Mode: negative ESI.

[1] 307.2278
DOMINANT (> 50 %): [307.2271 [C19H31O3- (precursor)]]
INTERMEDIATE (10–50 %): [124.0166 [C6H4O3-•]; 138.0323 [C7H6O3-•]]
MINOR (≤ 10 %): [59.0137; 61.9882; 69.0346; 80.0266; 83.0499; 93.0344 [C6H5O-]; 95.0136; 108.0217; 109.0293 [C6H5O2-]; 110.0377; 121.0295 [C7H5O2-]; 123.0090; 125.0241; 134.0375 [C8H6O2-•]; 137.0244 [C7H5O3-]; 137.9959; 142.0269; 151.0399; 152.0112; 166.0270; 179.0354; 195.1743; 237.2215; 251.2362; 279.1595; 279.1957; 289.2157; 293.0945]
Interpretation: The ion is C19H31O3-. Estimated probability 0.99. CE 27.5.

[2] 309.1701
DOMINANT (> 50 %): [127.0037 [C5H3O4-]; 309.1717 [C17H25O5- (precursor)]]
INTERMEDIATE (10–50 %): [241.1809; 265.1806 [C16H25O3-]; 281.1755 [C16H25O4-]]
MINOR (≤ 10 %): [59.0137 [C2H3O2-]; 71.0137; 73.0293; 78.0110; 83.0137; 96.9601; 99.0087 [C4H3O3-]; 111.0088; 122.0377; 123.0089; 124.0167; 124.9879; 125.9958; 139.0036; 140.0115; 150.0325; 168.0060; 181.1605; 183.1756; 195.1752 [C13H23O-]; 197.1915; 209.1545 [C13H21O2-]; 209.1906; 213.1860; 219.1752 [C15H23O-]; 225.1863 [C14H25O2-]; 237.1857 [C15H25O2-]; 253.1815; 263.1651; 282.1788; 291.1599 [C17H23O4-]]
Interpretation: Best ion formula, uncertain: C17H25O5-. Estimated probability 0.81. CE 27.5.

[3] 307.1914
DOMINANT (> 50 %): [209.1181 [C12H17O3-]; 307.1909 [C18H27O4- (precursor)]]
INTERMEDIATE (10–50 %): [57.0345 [C3H5O-]; 97.0658 [C6H9O-]; 151.1127 [C10H15O-]; 165.1290 [C11H17O-]; 181.1236 [C11H17O2-]; 191.1075 [C12H15O2-]; 195.1755 [C13H23O-]; 245.1908 [C17H25O-]; 251.1645 [C15H23O3-]; 279.1600 [C16H23O4-]; 289.1804 [C18H25O3-]]
MINOR (≤ 10 %): [59.0138 [C2H3O2-]; 69.0343 [C4H5O-]; 71.0137 [C3H3O2-]; 83.0503 [C5H7O-]; 109.0655 [C7H9O-]; 111.0814 [C7H11O-]; 125.0969 [C8H13O-]; 137.9955; 149.0975 [C10H13O-]; 153.0919 [C9H13O2-]; 155.1076 [C9H15O2-]; 163.1128 [C11H15O-]; 167.1075 [C10H15O2-]; 169.1235 [C10H17O2-]; 177.1280 [C12H17O-]; 179.1084 [C11H15O2-]; 191.1436 [C13H19O-]; 197.1178 [C11H17O3-]; 210.1216; 211.1341 [C12H19O3-]; 239.0916; 263.2013 [C17H27O2-]; 279.1920]
Interpretation: Likely formula C18H28O4 ([M-H]-, ion C18H27O4-). Estimated probability 0.97. CE 27.5.

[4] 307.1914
DOMINANT (> 50 %): [289.1808 [C18H25O3-]]
INTERMEDIATE (10–50 %): [59.0136 [C2H3O2-]; 109.0656 [C7H9O-]; 225.1506 [C13H21O3-]; 307.1910 [C18H27O4- (precursor)]]
MINOR (≤ 10 %): [61.9881; 63.0172; 111.0453 [C6H7O2-]; 197.1539 [C12H21O2-]; 204.9245; 246.8851]
Interpretation: Likely formula C18H28O4 ([M-H]-, ion C18H27O4-). Estimated probability 0.90. CE 27.5.

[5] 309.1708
DOMINANT (> 50 %): [99.0089 [C4H3O3-]; 209.1548 [C13H21O2-]]
INTERMEDIATE (10–50 %): [95.0137 [C5H3O2-]; 152.0835 [C9H12O2-•]; 167.1075 [C10H15O2-]; 221.1919 [C15H25O-]; 265.1802 [C16H25O3-]; 291.0901; 309.1697 [C17H25O5- (precursor)]]
MINOR (≤ 10 %): [59.0137 [C2H3O2-]; 137.0602 [C8H9O2-]; 139.0036; 152.9176; 179.1430; 206.0414; 208.1095; 211.2354; 296.0319]
Interpretation: The ion is C17H25O5-. Estimated probability 1.00. CE 27.5.

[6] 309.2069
DOMINANT (> 50 %): [171.1026 [C9H15O3-]; 309.2061 [C18H29O4- (precursor)]]
INTERMEDIATE (10–50 %): [97.0295 [C5H5O2-]; 137.0972 [C9H13O-]; 152.0843 [C9H12O2-•]; 291.1964 [C18H27O3-]]
MINOR (≤ 10 %): [59.0136 [C2H3O2-]; 67.0188; 69.0343 [C4H5O-]; 70.9000; 83.0502 [C5H7O-]; 85.0294 [C4H5O2-]; 111.0813 [C7H11O-]; 119.0864 [C9H11-]; 125.0967 [C8H13O-]; 127.0035 [C5H3O4-]; 151.0397 [C8H7O3-]; 167.1079; 172.1053; 183.1026; 185.1178 [C10H17O3-]; 195.1387 [C12H19O2-]; 197.1182 [C11H17O3-]; 209.1545 [C13H21O2-]; 211.1331 [C12H19O3-]; 213.1121; 213.1861; 221.1182 [C13H17O3-]; 239.1284 [C13H19O4-]; 247.2062 [C17H27O-]; 252.1004; 265.1801 [C16H25O3-]; 273.1854 [C18H25O2-]; 281.1746; 291.1640; 292.1996]
Interpretation: The ion is C18H29O4-. Estimated probability 1.00. CE 27.5.

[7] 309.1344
DOMINANT (> 50 %): [59.0138 [C2H3O2-]]
INTERMEDIATE (10–50 %): [205.1231 [C13H17O2-]]
MINOR (≤ 10 %): [83.0504; 161.1338 [C12H17-]; 206.1269; 223.1354; 249.1126; 263.1653; 282.1725; 291.1640; 292.7230; 309.1357 [C16H21O6- (precursor)]]
Interpretation: The ion is C16H21O6-. Estimated probability 1.00. CE 27.5.

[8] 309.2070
DOMINANT (> 50 %): [171.1027 [C9H15O3-]; 309.2068 [C18H29O4- (precursor)]]
INTERMEDIATE (10–50 %): [119.0866 [C9H11-]; 127.0037 [C5H3O4-]; 137.0972 [C9H13O-]; 185.1181 [C10H17O3-]; 273.1864 [C18H25O2-]; 291.1968 [C18H27O3-]]
MINOR (≤ 10 %): [57.0343; 59.0137 [C2H3O2-]; 69.0345 [C4H5O-]; 97.0657; 107.0869; 108.0581; 111.0818; 121.1027; 125.0972 [C8H13O-]; 127.1128; 135.0822; 139.1127; 153.0922; 155.1078; 167.1070; 172.1062; 183.1026 [C10H15O3-]; 195.1029; 197.1180 [C11H17O3-]; 201.1135 [C10H17O4-]; 211.1327; 213.1129 [C11H17O4-]; 213.1862 [C13H25O2-]; 225.1857; 229.1960 [C17H25-]; 241.1805 [C14H25O3-]; 281.1759 [C16H25O4-]; 292.2006]
Interpretation: The ion is C18H29O4-. Estimated probability 1.00. CE 27.5.

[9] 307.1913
DOMINANT (> 50 %): [307.1913 [C18H27O4- (precursor)]]
INTERMEDIATE (10–50 %): [125.9959; 265.1445 [C15H21O4-]]
MINOR (≤ 10 %): [52.0477; 59.0136 [C2H3O2-]; 61.9882; 91.0193; 96.9601; 96.9930 [C4HO3-]; 99.9570; 124.0164; 124.9882; 125.0241 [C6H5O3-]; 139.0038; 156.1126; 221.1554 [C14H21O2-]; 221.1923; 223.2069 [C15H27O-]; 249.1489 [C15H21O3-]; 260.7366; 263.1653 [C16H23O3-]; 266.1480; 279.1622; 279.1961 [C17H27O3-]]
Interpretation: Likely formula C18H28O4 ([M-H]-, ion C18H27O4-). Estimated probability 0.95. CE 27.5.

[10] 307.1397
DOMINANT (> 50 %): [145.0870 [C7H13O3-]; 307.1397 [C13H23O8- (precursor)]]
INTERMEDIATE (10–50 %): [59.0138 [C2H3O2-]; 71.0138 [C3H3O2-]; 89.0244 [C3H5O3-]; 99.0816 [C6H11O-]; 101.0244 [C4H5O3-]]
MINOR (≤ 10 %): [55.0187; 57.0345; 73.0294; 83.0139; 85.0294 [C4H5O2-]; 87.0089; 95.0139; 113.0244 [C5H5O3-]; 119.0351 [C4H7O4-]; 127.0763 [C7H11O2-]; 129.0923 [C7H13O2-]; 141.0923; 143.0350; 146.0906; 161.0453; 179.0563; 187.0976]
Interpretation: The ion is C13H23O8-. Estimated probability 1.00. CE 27.5.

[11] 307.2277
DOMINANT (> 50 %): [123.0452 [C7H7O2-]]
INTERMEDIATE (10–50 %): [81.0345 [C5H5O-]; 307.2271 [C19H31O3- (precursor)]]
MINOR (≤ 10 %): [124.0485; 265.1441; 266.1520]
Interpretation: The ion is C19H31O3-. Estimated probability 0.99. CE 27.5.

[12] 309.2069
DOMINANT (> 50 %): [171.1027 [C9H15O3-]]
INTERMEDIATE (10–50 %): [119.0866 [C9H11-]; 127.0038 [C5H3O4-]; 137.0972 [C9H13O-]; 185.1183 [C10H17O3-]; 291.1967 [C18H27O3-]; 309.2067 [C18H29O4- (precursor)]]
MINOR (≤ 10 %): [59.0139 [C2H3O2-]; 69.0346 [C4H5O-]; 78.8729; 83.0503; 98.8612; 105.9528; 125.0972 [C8H13O-]; 127.1130; 155.1073 [C9H15O2-]; 167.1075 [C10H15O2-]; 172.1060; 180.0169; 183.1028 [C10H15O3-]; 197.1174; 201.1134 [C10H17O4-]; 209.1550; 213.1134 [C11H17O4-]; 213.1857; 229.1946; 241.1802 [C14H25O3-]; 273.1856 [C18H25O2-]; 281.1752 [C16H25O4-]]
Interpretation: The ion is C18H29O4-. Estimated probability 1.00. CE 27.5.

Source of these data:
Species named by the depositors: Ardisia japonica
Mass spectrometer: Q Exactive
Title: Reference metabolome of Ardisia japonica, several tissues, redundant spectra removed
